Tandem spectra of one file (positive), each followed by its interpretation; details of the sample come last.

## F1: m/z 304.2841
304.2841 1000 <precursor>
256.2629 310 <C16H34NO+ (loss of CH4O2)>
113.0594 209 <C6H9O2+>
60.0445 105 <C2H6NO+>
122.0809 78 <C4H12NO3+>
74.0599 73 <C3H8NO+>
88.0755 49 <C4H10NO+>
56.0497 47 <C3H6N+>
58.0653 45 <C3H8N+>
286.2737 44 <C17H36NO2+ (loss of H2O)>
Call: The ion is C17H38NO3+. tR 5.6 min.

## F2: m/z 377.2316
123.0438 1000 <C7H7O2+>
377.2324 867 <precursor>
95.0490 712 <C6H7O+>
223.1687 536 <C14H23O2+>
359.2212 455 <C22H31O4+ (loss of H2O)>
155.0701 444 <C8H11O3+>
309.1843 419 <C21H25O2+ (loss of CH8O3)>
327.1949 414 <C21H27O3+ (loss of CH6O2)>
205.1584 351 <C14H21O+>
95.0854 317 <C7H11+>
Call: The ion is C22H33O5+. tR 5.7 min.

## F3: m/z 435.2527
435.2515 1000 <precursor>
417.2415 550 <C28H33O3+ (loss of H2O)>
187.0751 301 <C12H11O2+>
109.0647 235 <C7H9O+>
173.1322 229 <C13H17+>
139.1116 219 <C9H15O+>
347.2358 209 <C25H31O+ (loss of C3H4O3)>
99.0803 209 <C6H11O+>
359.1995 209 <C25H27O2+ (loss of C3H8O2)>
315.1960 170 <C20H27O3+>
Call: Tentative composition C28H35O4+. This ion alone may not settle the call. tR 5.6 min.

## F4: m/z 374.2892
314.2682 1000 <C18H36NO3+ (loss of C2H4O2)>
250.2524 534 <C17H32N+>
268.2630 434 <C17H34NO+>
296.2577 324 <C18H34NO2+ (loss of C2H6O3)>
74.0235 232 <C2H4NO2+>
315.2716 121
95.0853 113 <C7H11+>
339.1947 80
357.2052 78
81.0697 77 <C6H9+>
Call: Likely formula C20H39NO5 ([M+H]+, ion C20H40NO5+). tR 5.6 min.
Candidates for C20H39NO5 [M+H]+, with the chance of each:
- CCCCCCCCCCCCCC(CC(O)C(N)C(=O)O)OC(C)=O (in silico): 12%
- none of these: 88%

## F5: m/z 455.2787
455.2785 1000 <precursor>
437.2668 398 <C28H37O4+ (loss of H2O)>
107.0854 330 <C8H11+>
99.0803 289 <C6H11O+>
81.0698 272 <C6H9+>
223.0573 247
95.0854 242 <C7H11+>
123.1167 238 <C9H15+>
69.0698 218 <C5H9+>
121.1011 215
Call: The ion is C28H39O5+. tR 5.7 min.

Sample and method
Organism: Alternaria
Mass spectrometer: Q Exactive
Extract: ethyl acetate
Material: fungal culture extract
Time: 3 weeks
Method: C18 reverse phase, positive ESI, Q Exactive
Title: Chemical and Genetic Fungal Diversity
